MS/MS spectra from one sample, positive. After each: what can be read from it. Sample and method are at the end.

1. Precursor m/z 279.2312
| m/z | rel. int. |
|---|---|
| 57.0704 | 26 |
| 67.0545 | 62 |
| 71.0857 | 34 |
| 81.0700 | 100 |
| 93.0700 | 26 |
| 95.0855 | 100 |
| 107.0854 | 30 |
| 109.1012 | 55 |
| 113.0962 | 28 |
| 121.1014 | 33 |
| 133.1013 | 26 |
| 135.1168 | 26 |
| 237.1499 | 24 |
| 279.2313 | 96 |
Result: Ion formula C18H31O2+; adduct and structure open. Likely class: Fatty Acyls. Estimated probability 1.00. Elutes at 3.9 min.
Peaks: 279.2313 = C18H31O2+ precursor; 135.1168 = C10H15+; 133.1013 = C10H13+; 121.1014 = C9H13+; 113.0962 = C7H13O+; 109.1012 = C8H13+; 107.0854 = C8H11+; 95.0855 = C7H11+; 93.0700 = C7H9+; 81.0700 = C6H9+; 71.0857 = C5H11+; 67.0545 = C5H7+; 57.0704 = C4H9+

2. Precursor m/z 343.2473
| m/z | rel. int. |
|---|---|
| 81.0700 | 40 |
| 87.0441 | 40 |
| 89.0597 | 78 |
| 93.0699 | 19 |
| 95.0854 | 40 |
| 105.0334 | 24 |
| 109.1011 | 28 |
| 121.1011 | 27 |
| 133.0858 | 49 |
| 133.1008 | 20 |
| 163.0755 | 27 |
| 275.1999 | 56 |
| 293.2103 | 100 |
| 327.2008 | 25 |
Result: Likely formula C19H34O5 ([M+H]+, ion C19H35O5+). Estimated probability 0.87. Elutes at 4.2 min.
Peaks: 293.2103 = C18H29O3+ (loss of CH6O2); 275.1999 = C18H27O2+ (loss of CH8O3); 163.0755 = C10H11O2+; 133.1008 = C10H13+; 121.1011 = C9H13+; 109.1011 = C8H13+; 105.0334 = C7H5O+; 95.0854 = C7H11+; 93.0699 = C7H9+; 87.0441 = C4H7O2+; 81.0700 = C6H9+
Possible structures for C19H34O5 [M+H]+ (probability): 13-Hydroxy-9-methoxy-10-oxo-11-octadecenoic acid, CCCCCC(O)C=CC(=O)C(CCCCCCCC(=O)O)OC (0.09); other (0.91)

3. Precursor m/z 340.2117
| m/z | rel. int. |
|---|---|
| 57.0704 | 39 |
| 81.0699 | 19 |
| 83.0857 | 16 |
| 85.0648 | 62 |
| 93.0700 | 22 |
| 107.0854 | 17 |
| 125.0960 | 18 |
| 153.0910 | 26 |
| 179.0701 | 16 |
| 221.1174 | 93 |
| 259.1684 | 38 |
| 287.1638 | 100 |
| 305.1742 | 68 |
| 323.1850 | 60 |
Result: Likely formula C18H26O5 ([M+NH4]+, ion C18H30NO5+). Estimated probability 0.98. Elutes at 3.9 min.
Peaks: 323.1850 = C18H27O5+ (loss of NH3); 305.1742 = C18H25O4+ (loss of H2O + NH3); 287.1638 = C18H23O3+ (loss of 2 H2O + NH3); 259.1684 = C17H23O2+ (loss of CH7NO3); 221.1174 = C13H17O3+; 179.0701 = C10H11O3+; 153.0910 = C9H13O2+; 125.0960 = C8H13O+; 107.0854 = C8H11+; 93.0700 = C7H9+; 85.0648 = C5H9O+; 83.0857 = C6H11+; 81.0699 = C6H9+; 57.0704 = C4H9+

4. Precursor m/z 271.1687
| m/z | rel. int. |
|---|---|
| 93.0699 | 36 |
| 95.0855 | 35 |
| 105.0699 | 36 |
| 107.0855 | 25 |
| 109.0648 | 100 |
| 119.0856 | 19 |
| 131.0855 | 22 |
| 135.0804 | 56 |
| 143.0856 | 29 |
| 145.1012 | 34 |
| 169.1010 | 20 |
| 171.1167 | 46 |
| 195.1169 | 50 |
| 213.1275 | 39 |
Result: Ion formula C18H23O2+; adduct and structure open. Estimated probability 0.99. Elutes at 3.9 min.
Peaks: 213.1275 = C15H17O+ (loss of C3H6O); 195.1169 = C15H15+ (loss of C3H8O2); 171.1167 = C13H15+; 169.1010 = C13H13+; 145.1012 = C11H13+; 143.0856 = C11H11+; 135.0804 = C9H11O+; 131.0855 = C10H11+; 119.0856 = C9H11+; 109.0648 = C7H9O+; 107.0855 = C8H11+; 105.0699 = C8H9+; 95.0855 = C7H11+; 93.0699 = C7H9+

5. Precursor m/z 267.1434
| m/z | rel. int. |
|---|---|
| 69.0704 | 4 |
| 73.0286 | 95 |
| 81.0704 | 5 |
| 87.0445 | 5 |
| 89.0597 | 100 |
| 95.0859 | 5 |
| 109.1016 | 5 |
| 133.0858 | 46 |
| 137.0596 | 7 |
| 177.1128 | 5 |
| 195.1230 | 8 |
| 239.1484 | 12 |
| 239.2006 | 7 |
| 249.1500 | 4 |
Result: Likely formula C11H22O7 ([M+H]+, ion C11H23O7+). Likely class: Carboxylic acids and derivatives. Estimated probability 0.97. Elutes at 4.2 min.
Peaks: 239.1484 = C10H23O6+ (loss of CO); 195.1230 = C8H19O5+ (loss of C3H4O2); 177.1128 = C8H17O4+ (loss of C3H6O3); 137.0596 = C8H9O2+; 133.0858 = C6H13O3+; 109.1016 = C8H13+; 95.0859 = C7H11+; 89.0597 = C4H9O2+; 87.0445 = C4H7O2+; 81.0704 = C6H9+; 73.0286 = C3H5O2+; 69.0704 = C5H9+
Possible structures for C11H22O7 [M+H]+ (probability): O=COCCOCCOCCOCCOCCO (in silico) (0.22); other (0.78)

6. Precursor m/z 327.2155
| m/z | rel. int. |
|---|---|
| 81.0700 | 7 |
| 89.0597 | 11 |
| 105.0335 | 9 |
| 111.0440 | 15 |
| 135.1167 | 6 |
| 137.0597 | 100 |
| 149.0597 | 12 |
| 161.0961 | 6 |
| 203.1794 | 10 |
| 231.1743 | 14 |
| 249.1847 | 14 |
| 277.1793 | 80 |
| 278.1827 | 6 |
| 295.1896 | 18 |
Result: Likely formula C18H30O5 ([M+H]+, ion C18H31O5+). Estimated probability 0.97. Elutes at 4.0 min.
Peaks: 295.1896 = C17H27O4+ (loss of CH4O); 277.1793 = C17H25O3+ (loss of CH6O2); 249.1847 = C16H25O2+ (loss of C2H6O3); 231.1743 = C16H23O+ (loss of C2H8O4); 203.1794 = C15H23+; 161.0961 = C11H13O+; 149.0597 = C9H9O2+; 137.0597 = C8H9O2+; 135.1167 = C10H15+; 111.0440 = C6H7O2+; 105.0335 = C7H5O+; 81.0700 = C6H9+
Possible structures for C18H30O5 [M+H]+ (probability): 11-(2-methoxy-3,4-dimethyl-5-oxofuran-2-yl)undecanoic acid, COC1(CCCCCCCCCCC(=O)O)OC(=O)C(C)=C1C (0.41); COC(=O)CCCCCCCCCCC1(O)OC(=O)C(C)=C1C (0.11); other (0.48)

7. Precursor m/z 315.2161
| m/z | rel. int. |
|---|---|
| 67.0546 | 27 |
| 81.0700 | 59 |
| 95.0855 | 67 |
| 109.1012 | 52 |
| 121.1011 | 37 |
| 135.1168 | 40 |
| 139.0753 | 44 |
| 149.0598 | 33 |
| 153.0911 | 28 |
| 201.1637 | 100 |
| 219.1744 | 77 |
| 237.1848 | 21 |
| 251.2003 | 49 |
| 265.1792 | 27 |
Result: Likely formula C17H30O5 ([M+H]+, ion C17H31O5+). Estimated probability 0.97. Elutes at 3.7 min.
Peaks: 265.1792 = C16H25O3+ (loss of CH6O2); 251.2003 = C16H27O2+ (loss of CH2O2 + H2O); 237.1848 = C15H25O2+ (loss of C2H6O3); 219.1744 = C15H23O+ (loss of C2H8O4); 201.1637 = C15H21+; 153.0911 = C9H13O2+; 149.0598 = C9H9O2+; 139.0753 = C8H11O2+; 135.1168 = C10H15+; 121.1011 = C9H13+; 109.1012 = C8H13+; 95.0855 = C7H11+; 81.0700 = C6H9+; 67.0546 = C5H7+

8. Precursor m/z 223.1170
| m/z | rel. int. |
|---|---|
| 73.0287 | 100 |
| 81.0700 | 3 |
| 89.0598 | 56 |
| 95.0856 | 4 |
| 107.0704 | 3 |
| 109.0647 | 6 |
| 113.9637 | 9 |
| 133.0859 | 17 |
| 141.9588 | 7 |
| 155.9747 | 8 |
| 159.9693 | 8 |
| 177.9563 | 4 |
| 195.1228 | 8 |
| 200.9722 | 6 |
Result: Likely formula C9H18O6 ([M+H]+, ion C9H19O6+). Estimated probability 0.93. Elutes at 3.7 min.
Peaks: 195.1228 = C8H19O5+ (loss of CO); 133.0859 = C6H13O3+ (loss of C3H6O3); 109.0647 = C7H9O+; 89.0598 = C4H9O2+; 73.0287 = C3H5O2+
Possible structures for C9H18O6 [M+H]+ (probability): 2-[2-[2-(2-hydroxyethoxy)ethoxy]ethoxy]ethyl formate, O=COCCOCCOCCOCCO (0.62); other (0.38)

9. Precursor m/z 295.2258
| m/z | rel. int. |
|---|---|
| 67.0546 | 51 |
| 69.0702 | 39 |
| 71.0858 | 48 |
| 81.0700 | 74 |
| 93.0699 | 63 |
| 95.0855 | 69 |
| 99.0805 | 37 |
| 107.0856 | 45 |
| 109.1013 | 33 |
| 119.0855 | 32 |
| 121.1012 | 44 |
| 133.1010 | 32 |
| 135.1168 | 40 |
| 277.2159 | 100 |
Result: Ion formula C18H31O3+; adduct and structure open. Estimated probability 1.00. Elutes at 4.0 min.
Peaks: 277.2159 = C18H29O2+ (loss of H2O); 135.1168 = C10H15+; 133.1010 = C10H13+; 121.1012 = C9H13+; 119.0855 = C9H11+; 109.1013 = C8H13+; 107.0856 = C8H11+; 99.0805 = C6H11O+; 95.0855 = C7H11+; 93.0699 = C7H9+; 81.0700 = C6H9+; 71.0858 = C5H11+; 69.0702 = C5H9+; 67.0546 = C5H7+

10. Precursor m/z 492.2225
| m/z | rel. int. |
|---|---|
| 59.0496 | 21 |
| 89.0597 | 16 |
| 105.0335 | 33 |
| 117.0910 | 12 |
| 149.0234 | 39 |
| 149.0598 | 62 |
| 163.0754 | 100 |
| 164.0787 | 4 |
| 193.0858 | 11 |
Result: Likely formula C25H30O9 ([M+NH4]+, ion C25H34NO9+). Likely class: Benzene and substituted derivatives. Estimated probability 0.98. Elutes at 3.8 min.
Peaks: 193.0858 = C11H13O3+; 163.0754 = C10H11O2+; 149.0598 = C9H9O2+; 149.0234 = C8H5O3+; 117.0910 = C6H13O2+; 105.0335 = C7H5O+; 89.0597 = C4H9O2+; 59.0496 = C3H7O+

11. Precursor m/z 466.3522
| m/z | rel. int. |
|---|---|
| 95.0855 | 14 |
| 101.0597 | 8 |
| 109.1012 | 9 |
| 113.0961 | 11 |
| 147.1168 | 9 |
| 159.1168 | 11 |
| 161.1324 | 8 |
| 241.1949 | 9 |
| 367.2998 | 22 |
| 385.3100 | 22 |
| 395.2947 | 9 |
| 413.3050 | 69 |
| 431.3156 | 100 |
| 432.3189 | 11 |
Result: Ion formula C27H48NO5+; adduct and structure open. Estimated probability 1.00. Elutes at 3.8 min.
Peaks: 431.3156 = C27H43O4+ (loss of H2O + NH3); 413.3050 = C27H41O3+ (loss of 2 H2O + NH3); 395.2947 = C27H39O2+ (loss of H9NO3); 385.3100 = C26H41O2+ (loss of CH7NO3); 367.2998 = C26H39O+ (loss of CH9NO4); 241.1949 = C18H25+; 161.1324 = C12H17+; 159.1168 = C12H15+; 147.1168 = C11H15+; 113.0961 = C7H13O+; 109.1012 = C8H13+; 101.0597 = C5H9O2+; 95.0855 = C7H11+

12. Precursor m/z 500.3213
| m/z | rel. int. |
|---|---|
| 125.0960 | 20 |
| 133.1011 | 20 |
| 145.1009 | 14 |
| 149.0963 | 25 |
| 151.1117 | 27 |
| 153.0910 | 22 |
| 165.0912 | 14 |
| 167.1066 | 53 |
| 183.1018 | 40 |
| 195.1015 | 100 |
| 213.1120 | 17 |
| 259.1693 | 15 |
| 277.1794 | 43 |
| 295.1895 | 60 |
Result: Likely formula C26H42O8 ([M+NH4]+, ion C26H46NO8+). Estimated probability 0.95. Elutes at 3.8 min.
Peaks: 295.1895 = C17H27O4+; 277.1794 = C17H25O3+; 259.1693 = C17H23O2+; 213.1120 = C11H17O4+; 195.1015 = C11H15O3+; 183.1018 = C10H15O3+; 167.1066 = C10H15O2+; 165.0912 = C10H13O2+; 153.0910 = C9H13O2+; 151.1117 = C10H15O+; 149.0963 = C10H13O+; 145.1009 = C11H13+; 133.1011 = C10H13+; 125.0960 = C8H13O+

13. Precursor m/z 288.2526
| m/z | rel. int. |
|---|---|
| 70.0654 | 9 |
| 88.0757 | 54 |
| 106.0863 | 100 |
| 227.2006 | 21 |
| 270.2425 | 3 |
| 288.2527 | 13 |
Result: C16H33NO3, seen as [M+H]+. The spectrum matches Lauryl diethanolamide, C(CO)N(CCO)C(=O)CCCCCCCCCCC (MSI level 2). Chain, branch and double-bond positions are not determined. Elutes at 3.9 min.
Peaks: 288.2527 = C16H34NO3+ precursor; 270.2425 = C16H32NO2+ (loss of H2O); 227.2006 = C14H27O2+ (loss of C2H7NO); 106.0863 = C4H12NO2+; 88.0757 = C4H10NO+; 70.0654 = C4H8N+

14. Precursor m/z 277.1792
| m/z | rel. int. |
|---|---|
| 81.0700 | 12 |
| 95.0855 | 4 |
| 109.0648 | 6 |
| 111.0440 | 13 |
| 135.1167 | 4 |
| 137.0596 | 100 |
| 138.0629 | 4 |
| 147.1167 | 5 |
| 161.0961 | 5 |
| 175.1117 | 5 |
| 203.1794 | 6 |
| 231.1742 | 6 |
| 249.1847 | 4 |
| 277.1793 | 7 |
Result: Ion formula C17H25O3+; adduct and structure open. Estimated probability 1.00. Elutes at 4.0 min.
Peaks: 277.1793 = C17H25O3+ precursor; 231.1742 = C16H23O+ (loss of CH2O2); 203.1794 = C15H23+ (loss of C2H2O3); 175.1117 = C12H15O+; 161.0961 = C11H13O+; 147.1167 = C11H15+; 137.0596 = C8H9O2+; 111.0440 = C6H7O2+; 109.0648 = C7H9O+; 81.0700 = C6H9+

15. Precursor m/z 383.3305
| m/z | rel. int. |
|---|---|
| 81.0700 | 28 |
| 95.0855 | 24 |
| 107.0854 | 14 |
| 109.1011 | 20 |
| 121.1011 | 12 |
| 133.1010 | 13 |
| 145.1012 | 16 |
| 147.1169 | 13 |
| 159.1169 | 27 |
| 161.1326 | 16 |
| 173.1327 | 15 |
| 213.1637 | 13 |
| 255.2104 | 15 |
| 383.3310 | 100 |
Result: Ion formula C27H43O+; adduct and structure open. Likely class: Steroids and steroid derivatives. Estimated probability 1.00. Elutes at 3.8 min.
Peaks: 383.3310 = C27H43O+ precursor; 255.2104 = C19H27+; 213.1637 = C16H21+; 173.1327 = C13H17+; 161.1326 = C12H17+; 159.1169 = C12H15+; 147.1169 = C11H15+; 145.1012 = C11H13+; 133.1010 = C10H13+; 121.1011 = C9H13+; 109.1011 = C8H13+; 107.0854 = C8H11+; 95.0855 = C7H11+; 81.0700 = C6H9+

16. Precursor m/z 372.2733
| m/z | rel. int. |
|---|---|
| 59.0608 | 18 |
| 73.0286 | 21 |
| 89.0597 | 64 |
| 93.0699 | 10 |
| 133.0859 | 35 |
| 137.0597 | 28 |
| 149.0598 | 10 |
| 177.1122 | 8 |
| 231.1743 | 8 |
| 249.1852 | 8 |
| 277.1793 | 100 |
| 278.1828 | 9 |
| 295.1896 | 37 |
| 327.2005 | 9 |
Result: Likely formula C20H34O5 ([M+NH4]+, ion C20H38NO5+). Estimated probability 0.91. Elutes at 4.0 min.
Peaks: 295.1896 = C17H27O4+ (loss of C3H11NO); 277.1793 = C17H25O3+ (loss of C3H13NO2); 149.0598 = C9H9O2+; 137.0597 = C8H9O2+; 93.0699 = C7H9+; 73.0286 = C3H5O2+

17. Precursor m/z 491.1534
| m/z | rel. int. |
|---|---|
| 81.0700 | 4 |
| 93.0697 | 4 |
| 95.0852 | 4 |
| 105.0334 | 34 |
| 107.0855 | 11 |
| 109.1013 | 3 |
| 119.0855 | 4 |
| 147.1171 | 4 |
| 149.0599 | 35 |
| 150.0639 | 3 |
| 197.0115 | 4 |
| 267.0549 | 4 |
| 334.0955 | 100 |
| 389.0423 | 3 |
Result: Unknown. Elutes at 4.1 min.

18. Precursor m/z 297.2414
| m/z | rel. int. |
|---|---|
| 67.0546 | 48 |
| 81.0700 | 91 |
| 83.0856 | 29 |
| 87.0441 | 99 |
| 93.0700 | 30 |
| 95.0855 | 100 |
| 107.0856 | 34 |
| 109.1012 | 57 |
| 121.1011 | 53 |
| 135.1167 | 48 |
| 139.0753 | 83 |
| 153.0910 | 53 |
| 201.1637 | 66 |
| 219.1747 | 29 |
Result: Ion formula C18H33O3+; adduct and structure open. Estimated probability 1.00. Elutes at 3.7 min.
Peaks: 219.1747 = C15H23O+ (loss of C3H10O2); 201.1637 = C15H21+ (loss of C3H12O3); 153.0910 = C9H13O2+; 139.0753 = C8H11O2+; 135.1167 = C10H15+; 121.1011 = C9H13+; 109.1012 = C8H13+; 107.0856 = C8H11+; 95.0855 = C7H11+; 93.0700 = C7H9+; 87.0441 = C4H7O2+; 83.0856 = C6H11+; 81.0700 = C6H9+; 67.0546 = C5H7+

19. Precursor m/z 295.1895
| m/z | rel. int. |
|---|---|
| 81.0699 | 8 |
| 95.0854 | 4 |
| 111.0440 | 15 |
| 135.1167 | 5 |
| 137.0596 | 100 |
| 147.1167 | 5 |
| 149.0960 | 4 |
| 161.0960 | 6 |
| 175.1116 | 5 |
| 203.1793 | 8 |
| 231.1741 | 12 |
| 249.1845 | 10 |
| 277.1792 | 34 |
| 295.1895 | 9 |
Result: Ion formula C17H27O4+; adduct and structure open. Estimated probability 0.99. Elutes at 4.0 min.
Peaks: 295.1895 = C17H27O4+ precursor; 277.1792 = C17H25O3+ (loss of H2O); 249.1845 = C16H25O2+ (loss of CH2O2); 231.1741 = C16H23O+ (loss of CH2O2 + H2O); 203.1793 = C15H23+ (loss of C2H4O4); 175.1116 = C12H15O+; 161.0960 = C11H13O+; 149.0960 = C10H13O+; 147.1167 = C11H15+; 137.0596 = C8H9O2+; 135.1167 = C10H15+; 111.0440 = C6H7O2+; 81.0699 = C6H9+

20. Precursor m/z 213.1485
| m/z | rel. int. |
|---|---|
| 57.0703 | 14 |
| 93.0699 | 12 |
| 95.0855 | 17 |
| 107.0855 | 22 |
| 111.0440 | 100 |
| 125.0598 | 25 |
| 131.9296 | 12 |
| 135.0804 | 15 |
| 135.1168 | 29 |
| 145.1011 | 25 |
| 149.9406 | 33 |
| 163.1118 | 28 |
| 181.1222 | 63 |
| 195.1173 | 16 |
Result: Likely formula C12H20O3 ([M+H]+, ion C12H21O3+). Estimated probability 0.95. Elutes at 4.0 min.
Peaks: 181.1222 = C11H17O2+ (loss of CH4O); 163.1118 = C11H15O+ (loss of CH6O2); 145.1011 = C11H13+ (loss of CH8O3); 135.1168 = C10H15+ (loss of C2H6O3); 135.0804 = C9H11O+ (loss of C3H10O2); 125.0598 = C7H9O2+ (loss of C5H12O); 111.0440 = C6H7O2+; 107.0855 = C8H11+; 95.0855 = C7H11+; 93.0699 = C7H9+; 57.0703 = C4H9+
Possible structures for C12H20O3 [M+H]+ (probability): 3-hexylidene-4-methoxy-5-methyloxolan-2-one, CCCCCC=C1C(=O)OC(C)C1OC (0.06); 3-hexan-2-yl-4-(methoxymethyl)-2H-furan-5-one, CCCCC(C)C1=C(COC)C(=O)OC1 (0.04); 5-methoxy-3,4-dimethyl-5-pentylfuran-2-one, CCCCCC1(OC)OC(=O)C(C)=C1C (0.04); other (0.86)

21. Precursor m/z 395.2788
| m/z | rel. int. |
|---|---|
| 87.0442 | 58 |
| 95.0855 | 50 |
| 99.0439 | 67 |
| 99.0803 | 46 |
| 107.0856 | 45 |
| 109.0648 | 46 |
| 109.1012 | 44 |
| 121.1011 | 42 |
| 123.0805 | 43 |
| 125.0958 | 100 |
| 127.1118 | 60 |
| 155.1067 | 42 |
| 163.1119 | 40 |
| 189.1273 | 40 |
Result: Ion formula C23H39O5+; adduct and structure open. Estimated probability 0.98. Elutes at 3.7 min.
Peaks: 189.1273 = C13H17O+; 163.1119 = C11H15O+; 155.1067 = C9H15O2+; 127.1118 = C8H15O+; 125.0958 = C8H13O+; 123.0805 = C8H11O+; 121.1011 = C9H13+; 109.1012 = C8H13+; 109.0648 = C7H9O+; 107.0856 = C8H11+; 99.0803 = C6H11O+; 99.0439 = C5H7O2+; 95.0855 = C7H11+; 87.0442 = C4H7O2+

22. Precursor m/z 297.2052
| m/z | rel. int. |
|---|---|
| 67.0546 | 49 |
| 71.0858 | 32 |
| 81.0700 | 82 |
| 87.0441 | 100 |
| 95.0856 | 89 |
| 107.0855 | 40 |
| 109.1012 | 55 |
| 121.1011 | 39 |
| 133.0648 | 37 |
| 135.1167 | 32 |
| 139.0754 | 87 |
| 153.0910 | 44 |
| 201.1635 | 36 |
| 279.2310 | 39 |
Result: Ion formula C17H29O4+; adduct and structure open. Estimated probability 0.99. Elutes at 3.8 min.
Peaks: 201.1635 = C15H21+ (loss of C2H8O4); 153.0910 = C9H13O2+; 139.0754 = C8H11O2+; 135.1167 = C10H15+; 133.0648 = C9H9O+; 121.1011 = C9H13+; 109.1012 = C8H13+; 107.0855 = C8H11+; 95.0856 = C7H11+; 87.0441 = C4H7O2+; 81.0700 = C6H9+; 71.0858 = C5H11+; 67.0546 = C5H7+

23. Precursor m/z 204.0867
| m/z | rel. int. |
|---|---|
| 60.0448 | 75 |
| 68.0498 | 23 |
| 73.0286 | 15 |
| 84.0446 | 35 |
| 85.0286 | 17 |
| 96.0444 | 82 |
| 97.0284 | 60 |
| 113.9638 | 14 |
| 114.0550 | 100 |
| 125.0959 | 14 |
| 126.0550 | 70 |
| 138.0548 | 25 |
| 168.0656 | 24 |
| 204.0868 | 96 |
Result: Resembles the [M+H-H2O]+ spectrum of Glucosamine (NC1C(O)OC(CO)C(O)C1O, m/z 162.0761); the precursor differs by +C2H2O. Ion formula C8H14NO5+. Treat the relationship as a lead only. Elutes at 3.7 min.
Peaks: 204.0868 = C8H14NO5+ precursor; 168.0656 = C8H10NO3+ (loss of 2 H2O); 138.0548 = C7H8NO2+ (loss of CH6O3); 126.0550 = C6H8NO2+ (loss of C2H6O3); 114.0550 = C5H8NO2+ (loss of C3H6O3); 97.0284 = C5H5O2+; 96.0444 = C5H6NO+; 85.0286 = C4H5O2+; 84.0446 = C4H6NO+; 73.0286 = C3H5O2+; 68.0498 = C4H6N+; 60.0448 = C2H6NO+

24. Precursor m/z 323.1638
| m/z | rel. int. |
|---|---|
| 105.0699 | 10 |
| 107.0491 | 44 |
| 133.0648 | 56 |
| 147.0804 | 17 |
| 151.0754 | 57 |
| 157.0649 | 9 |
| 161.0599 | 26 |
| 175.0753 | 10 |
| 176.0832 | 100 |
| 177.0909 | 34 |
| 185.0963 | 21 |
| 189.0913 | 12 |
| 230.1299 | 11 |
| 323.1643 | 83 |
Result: Precursor ion composition C21H23O3+; no structure assigned. Elutes at 4.0 min.
Peaks: 323.1643 = C21H23O3+ precursor; 230.1299 = C15H18O2+•; 189.0913 = C12H13O2+; 185.0963 = C13H13O+; 177.0909 = C11H13O2+; 176.0832 = C11H12O2+•; 175.0753 = C11H11O2+; 161.0599 = C10H9O2+; 157.0649 = C11H9O+; 151.0754 = C9H11O2+; 147.0804 = C10H11O+; 133.0648 = C9H9O+; 107.0491 = C7H7O+; 105.0699 = C8H9+

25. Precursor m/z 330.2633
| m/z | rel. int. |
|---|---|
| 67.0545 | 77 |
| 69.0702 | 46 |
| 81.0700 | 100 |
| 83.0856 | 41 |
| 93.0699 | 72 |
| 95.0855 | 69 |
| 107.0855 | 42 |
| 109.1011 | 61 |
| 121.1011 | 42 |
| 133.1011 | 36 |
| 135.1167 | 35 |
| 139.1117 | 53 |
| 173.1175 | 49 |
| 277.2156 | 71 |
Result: Ion formula C18H36NO4+; adduct and structure open. Estimated probability 1.00. Elutes at 3.9 min.
Peaks: 277.2156 = C18H29O2+ (loss of 2 H2O + NH3); 173.1175 = C9H17O3+; 139.1117 = C9H15O+; 135.1167 = C10H15+; 133.1011 = C10H13+; 121.1011 = C9H13+; 109.1011 = C8H13+; 107.0855 = C8H11+; 95.0855 = C7H11+; 93.0699 = C7H9+; 83.0856 = C6H11+; 81.0700 = C6H9+; 69.0702 = C5H9+; 67.0545 = C5H7+

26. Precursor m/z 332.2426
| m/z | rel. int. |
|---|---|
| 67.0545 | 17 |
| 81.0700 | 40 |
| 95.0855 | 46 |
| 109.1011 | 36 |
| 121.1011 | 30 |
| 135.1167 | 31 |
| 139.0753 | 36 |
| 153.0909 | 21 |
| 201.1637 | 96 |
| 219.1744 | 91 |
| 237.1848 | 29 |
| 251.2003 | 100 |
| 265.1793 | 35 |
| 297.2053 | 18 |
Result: Ion formula C17H34NO5+; adduct and structure open. Estimated probability 1.00. Elutes at 3.7 min.
Peaks: 297.2053 = C17H29O4+ (loss of H2O + NH3); 265.1793 = C16H25O3+ (loss of CH9NO2); 251.2003 = C16H27O2+ (loss of CH7NO3); 237.1848 = C15H25O2+ (loss of C2H9NO3); 219.1744 = C15H23O+; 201.1637 = C15H21+; 153.0909 = C9H13O2+; 139.0753 = C8H11O2+; 135.1167 = C10H15+; 121.1011 = C9H13+; 109.1011 = C8H13+; 95.0855 = C7H11+; 81.0700 = C6H9+; 67.0545 = C5H7+

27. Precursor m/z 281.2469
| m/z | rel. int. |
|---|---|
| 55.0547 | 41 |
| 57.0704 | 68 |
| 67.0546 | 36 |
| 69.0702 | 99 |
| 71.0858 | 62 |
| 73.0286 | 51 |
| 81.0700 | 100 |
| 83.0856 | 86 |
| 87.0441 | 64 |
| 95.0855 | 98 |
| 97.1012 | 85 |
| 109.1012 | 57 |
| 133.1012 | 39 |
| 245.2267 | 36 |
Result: Ion formula C18H33O2+; adduct and structure open. Estimated probability 1.00. Elutes at 4.1 min.
Peaks: 245.2267 = C18H29+ (loss of 2 H2O); 133.1012 = C10H13+; 109.1012 = C8H13+; 97.1012 = C7H13+; 95.0855 = C7H11+; 87.0441 = C4H7O2+; 83.0856 = C6H11+; 81.0700 = C6H9+; 73.0286 = C3H5O2+; 71.0858 = C5H11+; 69.0702 = C5H9+; 67.0546 = C5H7+; 57.0704 = C4H9+; 55.0547 = C4H7+

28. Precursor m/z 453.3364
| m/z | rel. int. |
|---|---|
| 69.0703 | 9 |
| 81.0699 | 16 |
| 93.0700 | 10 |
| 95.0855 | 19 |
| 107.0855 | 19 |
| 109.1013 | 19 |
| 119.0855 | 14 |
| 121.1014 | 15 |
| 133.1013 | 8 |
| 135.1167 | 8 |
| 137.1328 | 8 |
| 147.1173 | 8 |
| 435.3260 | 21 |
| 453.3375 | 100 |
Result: Ion formula C30H45O3+; adduct and structure open. Estimated probability 1.00. Elutes at 4.2 min.
Peaks: 453.3375 = C30H45O3+ precursor; 435.3260 = C30H43O2+ (loss of H2O); 147.1173 = C11H15+; 137.1328 = C10H17+; 135.1167 = C10H15+; 133.1013 = C10H13+; 121.1014 = C9H13+; 119.0855 = C9H11+; 109.1013 = C8H13+; 107.0855 = C8H11+; 95.0855 = C7H11+; 93.0700 = C7H9+; 81.0699 = C6H9+; 69.0703 = C5H9+

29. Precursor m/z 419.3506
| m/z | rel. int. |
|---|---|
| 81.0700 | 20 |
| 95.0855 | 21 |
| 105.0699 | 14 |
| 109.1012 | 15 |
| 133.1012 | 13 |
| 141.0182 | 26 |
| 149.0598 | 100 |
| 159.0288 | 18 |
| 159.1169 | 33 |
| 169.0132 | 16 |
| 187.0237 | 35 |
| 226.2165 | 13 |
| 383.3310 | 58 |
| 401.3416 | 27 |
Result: Likely formula C27H46O3 ([M+H]+, ion C27H47O3+). Estimated probability 0.98. Elutes at 4.0 min.
Peaks: 401.3416 = C27H45O2+ (loss of H2O); 383.3310 = C27H43O+ (loss of 2 H2O); 159.1169 = C12H15+; 149.0598 = C9H9O2+; 133.1012 = C10H13+; 109.1012 = C8H13+; 105.0699 = C8H9+; 95.0855 = C7H11+; 81.0700 = C6H9+
Possible structures for C27H46O3 [M+H]+ (probability): cholest-5-ene-3beta,7alpha,26-triol, CC(CO)CCCC(C)C1CCC2C3C(O)C=C4CC(O)CCC4(C)C3CCC12C (0.40); 7alpha,25-dihydroxycholesterol, CC(CCCC(C)(C)O)C1CCC2C3C(O)C=C4CC(O)CCC4(C)C3CCC12C (0.05); cholestan-6-oxo-3,5-diol (LMST01010126), CC(C)CCCC(C)C1CCC2C3CC(=O)C4(O)CC(O)CCC4(C)C3CCC12C (0.04); 4beta,26-dihydroxycholesterol, CC(CO)CCCC(C)C1CCC2C3CC=C4C(O)C(O)CCC4(C)C3CCC12C (0.04); CC(O)(CCCCCCO)C1CCC2C3CC=C4CC(O)CCC4(C)C3CCC21C (0.04); other (0.43)

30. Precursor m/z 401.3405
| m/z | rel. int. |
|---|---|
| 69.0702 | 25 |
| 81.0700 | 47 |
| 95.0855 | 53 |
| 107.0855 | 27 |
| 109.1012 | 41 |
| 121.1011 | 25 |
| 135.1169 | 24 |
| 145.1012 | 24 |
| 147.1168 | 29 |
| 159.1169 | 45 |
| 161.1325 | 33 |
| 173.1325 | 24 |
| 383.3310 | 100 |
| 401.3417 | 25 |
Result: Ion formula C27H45O2+; adduct and structure open. Estimated probability 1.00. May be an in-source fragment of scan 29. Elutes at 4.0 min.
Peaks: 401.3417 = C27H45O2+ precursor; 383.3310 = C27H43O+ (loss of H2O); 173.1325 = C13H17+; 161.1325 = C12H17+; 159.1169 = C12H15+; 147.1168 = C11H15+; 145.1012 = C11H13+; 135.1169 = C10H15+; 121.1011 = C9H13+; 109.1012 = C8H13+; 107.0855 = C8H11+; 95.0855 = C7H11+; 81.0700 = C6H9+; 69.0702 = C5H9+

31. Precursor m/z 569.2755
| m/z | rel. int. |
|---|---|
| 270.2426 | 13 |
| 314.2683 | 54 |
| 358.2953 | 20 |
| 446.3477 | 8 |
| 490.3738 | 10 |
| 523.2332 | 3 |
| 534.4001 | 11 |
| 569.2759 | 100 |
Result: Unknown. Elutes at 3.9 min.

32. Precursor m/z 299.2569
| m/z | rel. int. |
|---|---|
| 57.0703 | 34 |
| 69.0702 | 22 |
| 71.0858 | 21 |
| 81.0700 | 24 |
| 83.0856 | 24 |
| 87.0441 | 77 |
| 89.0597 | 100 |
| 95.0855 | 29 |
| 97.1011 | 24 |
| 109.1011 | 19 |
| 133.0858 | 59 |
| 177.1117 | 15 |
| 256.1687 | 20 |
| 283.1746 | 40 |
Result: Ion formula C18H35O3+; adduct and structure open. Estimated probability 1.00. Elutes at 4.1 min.
Peaks: 109.1011 = C8H13+; 97.1011 = C7H13+; 95.0855 = C7H11+; 87.0441 = C4H7O2+; 83.0856 = C6H11+; 81.0700 = C6H9+; 71.0858 = C5H11+; 69.0702 = C5H9+; 57.0703 = C4H9+

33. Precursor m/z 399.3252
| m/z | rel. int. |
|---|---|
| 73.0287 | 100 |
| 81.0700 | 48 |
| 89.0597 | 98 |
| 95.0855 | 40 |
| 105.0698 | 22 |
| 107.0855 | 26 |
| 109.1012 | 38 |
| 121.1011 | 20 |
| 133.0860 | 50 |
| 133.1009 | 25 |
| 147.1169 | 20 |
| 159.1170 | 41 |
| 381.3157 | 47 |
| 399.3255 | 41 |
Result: Ion formula C27H43O2+; adduct and structure open. Estimated probability 1.00. Elutes at 3.7 min.
Peaks: 399.3255 = C27H43O2+ precursor; 381.3157 = C27H41O+ (loss of H2O); 159.1170 = C12H15+; 147.1169 = C11H15+; 133.1009 = C10H13+; 121.1011 = C9H13+; 109.1012 = C8H13+; 107.0855 = C8H11+; 105.0698 = C8H9+; 95.0855 = C7H11+; 81.0700 = C6H9+; 73.0287 = C3H5O2+

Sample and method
Source given for the study: environmental samples
Acquired on: Q Exactive
Preparation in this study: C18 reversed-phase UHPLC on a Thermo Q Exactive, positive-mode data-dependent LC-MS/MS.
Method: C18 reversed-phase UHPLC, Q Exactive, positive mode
Dataset: EMP 500 Metabolomics
Accession: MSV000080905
